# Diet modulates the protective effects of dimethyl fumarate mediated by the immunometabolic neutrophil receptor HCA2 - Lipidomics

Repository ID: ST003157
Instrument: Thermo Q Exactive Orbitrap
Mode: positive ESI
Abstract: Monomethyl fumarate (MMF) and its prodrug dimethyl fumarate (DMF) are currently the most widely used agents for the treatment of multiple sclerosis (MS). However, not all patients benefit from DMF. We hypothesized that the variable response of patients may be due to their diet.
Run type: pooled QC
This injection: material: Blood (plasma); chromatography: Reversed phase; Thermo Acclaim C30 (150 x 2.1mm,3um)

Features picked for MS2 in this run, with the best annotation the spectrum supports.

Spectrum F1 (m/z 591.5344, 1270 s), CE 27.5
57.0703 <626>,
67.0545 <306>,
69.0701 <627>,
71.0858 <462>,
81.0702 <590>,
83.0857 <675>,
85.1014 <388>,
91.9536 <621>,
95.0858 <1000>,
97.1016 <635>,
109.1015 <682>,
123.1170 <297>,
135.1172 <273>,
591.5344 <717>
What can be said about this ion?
Ion formula C38H71O4+; adduct and structure open. Likely class: Glycerolipids. (p = 0.95).
Fragment ions: 57.0703 C4H9+; 67.0545 C5H7+; 69.0701 C5H9+; 71.0858 C5H11+; 81.0702 C6H9+; 83.0857 C6H11+; 85.1014 C6H13+; 95.0858 C7H11+; 97.1016 C7H13+; 109.1015 C8H13+; 123.1170 C9H15+; 135.1172 C10H15+; 591.5344 precursor

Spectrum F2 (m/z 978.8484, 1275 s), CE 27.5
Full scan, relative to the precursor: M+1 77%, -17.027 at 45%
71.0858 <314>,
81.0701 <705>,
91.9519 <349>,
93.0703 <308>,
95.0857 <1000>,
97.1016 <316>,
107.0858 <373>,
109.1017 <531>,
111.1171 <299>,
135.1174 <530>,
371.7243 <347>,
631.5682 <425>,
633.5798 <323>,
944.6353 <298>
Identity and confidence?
Ion formula probably C63H112NO6+.
Fragment ions: 71.0858 C5H11+; 81.0701 C6H9+; 93.0703 C7H9+; 95.0857 C7H11+; 97.1016 C7H13+; 107.0858 C8H11+; 109.1017 C8H13+; 111.1171 C8H15+; 135.1174 C10H15+; 631.5682 C41H75O4+; 633.5798 C41H77O4+

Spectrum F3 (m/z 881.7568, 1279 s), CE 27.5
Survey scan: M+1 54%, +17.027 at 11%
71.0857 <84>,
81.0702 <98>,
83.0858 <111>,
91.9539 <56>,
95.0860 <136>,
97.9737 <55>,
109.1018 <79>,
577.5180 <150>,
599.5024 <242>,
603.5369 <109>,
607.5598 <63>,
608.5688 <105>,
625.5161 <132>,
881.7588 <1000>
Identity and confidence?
Ion formula probably C55H102NaO6+.
Fragment ions: 71.0857 C5H11+; 81.0702 C6H9+; 83.0858 C6H11+; 95.0860 C7H11+; 109.1018 C8H13+; 625.5161 C39H70NaO4+; 881.7588 precursor

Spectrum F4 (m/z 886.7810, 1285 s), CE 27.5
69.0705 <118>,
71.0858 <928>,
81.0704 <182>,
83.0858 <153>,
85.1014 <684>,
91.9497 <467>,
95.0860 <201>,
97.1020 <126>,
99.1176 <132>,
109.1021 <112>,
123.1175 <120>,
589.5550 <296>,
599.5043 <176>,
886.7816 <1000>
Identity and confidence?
Ion formula C54H105NNaO6+; adduct and structure open. Another ion of the same compound would help confirm this. (p = 0.95).
Fragment ions: 69.0705 C5H9+; 71.0858 C5H11+; 81.0704 C6H9+; 83.0858 C6H11+; 85.1014 C6H13+; 95.0860 C7H11+; 97.1020 C7H13+; 99.1176 C7H15+; 109.1021 C8H13+; 123.1175 C9H15+; 599.5043 C37H68NaO4+; 886.7816 precursor

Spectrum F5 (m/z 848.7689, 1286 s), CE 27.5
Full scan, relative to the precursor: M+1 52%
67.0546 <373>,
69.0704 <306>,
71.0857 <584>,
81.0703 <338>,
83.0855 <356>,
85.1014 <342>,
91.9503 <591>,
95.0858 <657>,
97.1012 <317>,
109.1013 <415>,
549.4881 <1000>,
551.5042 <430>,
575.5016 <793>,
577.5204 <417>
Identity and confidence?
Ion formula C53H102NO6+; adduct and structure open. Likely class: Glycerolipids. (p = 0.97).
Fragment ions: 67.0546 C5H7+; 69.0704 C5H9+; 71.0857 C5H11+; 81.0703 C6H9+; 83.0855 C6H11+; 85.1014 C6H13+; 95.0858 C7H11+; 97.1012 C7H13+; 109.1013 C8H13+; 549.4881 C35H65O4+; 551.5042 C35H67O4+; 575.5016 C37H67O4+; 577.5204 C37H69O4+

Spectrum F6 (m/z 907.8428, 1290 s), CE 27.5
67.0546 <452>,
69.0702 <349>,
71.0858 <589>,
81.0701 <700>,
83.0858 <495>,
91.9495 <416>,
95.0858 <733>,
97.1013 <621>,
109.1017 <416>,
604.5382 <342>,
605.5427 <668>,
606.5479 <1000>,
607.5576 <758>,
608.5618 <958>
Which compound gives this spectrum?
Ion formula C56H111N2O6+; adduct and structure open. Another ion of the same compound would help confirm this. (p = 0.94).
Fragment ions: 67.0546 C5H7+; 69.0702 C5H9+; 71.0858 C5H11+; 81.0701 C6H9+; 83.0858 C6H11+; 95.0858 C7H11+; 97.1013 C7H13+; 109.1017 C8H13+; 605.5427 C38H71NO4+•; 606.5479 C38H72NO4+; 608.5618 C38H74NO4+

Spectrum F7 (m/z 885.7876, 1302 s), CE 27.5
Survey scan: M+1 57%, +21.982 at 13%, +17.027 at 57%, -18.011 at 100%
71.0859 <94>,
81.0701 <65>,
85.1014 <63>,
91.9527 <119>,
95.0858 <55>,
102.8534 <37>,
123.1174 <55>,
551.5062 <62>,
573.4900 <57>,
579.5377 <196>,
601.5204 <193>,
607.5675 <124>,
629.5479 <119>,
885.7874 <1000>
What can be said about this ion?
Ion formula probably C55H106NaO6+.
Fragment ions: 71.0859 C5H11+; 81.0701 C6H9+; 85.1014 C6H13+; 95.0858 C7H11+; 123.1174 C9H15+; 573.4900 C35H66NaO4+; 601.5204 C37H70NaO4+; 629.5479 C39H74NaO4+; 885.7874 precursor

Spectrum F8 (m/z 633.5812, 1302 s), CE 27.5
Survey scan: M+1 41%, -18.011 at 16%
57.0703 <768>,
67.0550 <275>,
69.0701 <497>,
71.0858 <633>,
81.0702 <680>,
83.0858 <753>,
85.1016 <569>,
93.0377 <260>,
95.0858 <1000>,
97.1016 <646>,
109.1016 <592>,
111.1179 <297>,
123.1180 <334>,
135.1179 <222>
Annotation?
Ion formula C41H77O4+; adduct and structure open. Likely class: Glycerolipids. (p = 0.93).
Fragment ions: 57.0703 C4H9+; 67.0550 C5H7+; 69.0701 C5H9+; 71.0858 C5H11+; 81.0702 C6H9+; 83.0858 C6H11+; 85.1016 C6H13+; 95.0858 C7H11+; 97.1016 C7H13+; 109.1016 C8H13+; 111.1179 C8H15+; 123.1180 C9H15+; 135.1179 C10H15+

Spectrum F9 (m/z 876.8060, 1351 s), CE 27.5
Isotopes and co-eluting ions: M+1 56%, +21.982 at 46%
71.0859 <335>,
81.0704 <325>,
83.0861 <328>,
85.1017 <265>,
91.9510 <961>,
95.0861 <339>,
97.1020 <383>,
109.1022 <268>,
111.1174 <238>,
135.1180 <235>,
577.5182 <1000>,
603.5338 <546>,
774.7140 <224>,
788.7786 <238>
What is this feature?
Ion formula C55H106NO6+; adduct and structure open. Likely class: Glycerolipids. (p = 0.98).
Fragment ions: 71.0859 C5H11+; 81.0704 C6H9+; 83.0861 C6H11+; 85.1017 C6H13+; 95.0861 C7H11+; 97.1020 C7H13+; 109.1022 C8H13+; 111.1174 C8H15+; 135.1180 C10H15+; 577.5182 C37H69O4+; 603.5338 C39H71O4+; 774.7140 C53H92NO2+

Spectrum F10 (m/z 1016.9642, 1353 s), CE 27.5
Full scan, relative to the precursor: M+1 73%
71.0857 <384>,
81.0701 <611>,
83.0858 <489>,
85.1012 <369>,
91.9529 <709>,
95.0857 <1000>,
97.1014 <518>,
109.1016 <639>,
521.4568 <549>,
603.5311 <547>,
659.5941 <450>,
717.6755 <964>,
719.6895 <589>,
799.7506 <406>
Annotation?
Ion formula C65H126NO6+; adduct and structure open. Likely class: Glycerolipids. (p = 0.95).
Fragment ions: 71.0857 C5H11+; 81.0701 C6H9+; 83.0858 C6H11+; 85.1012 C6H13+; 95.0857 C7H11+; 97.1014 C7H13+; 109.1016 C8H13+; 717.6755 C47H89O4+; 719.6895 C47H91O4+; 799.7506 C53H99O4+
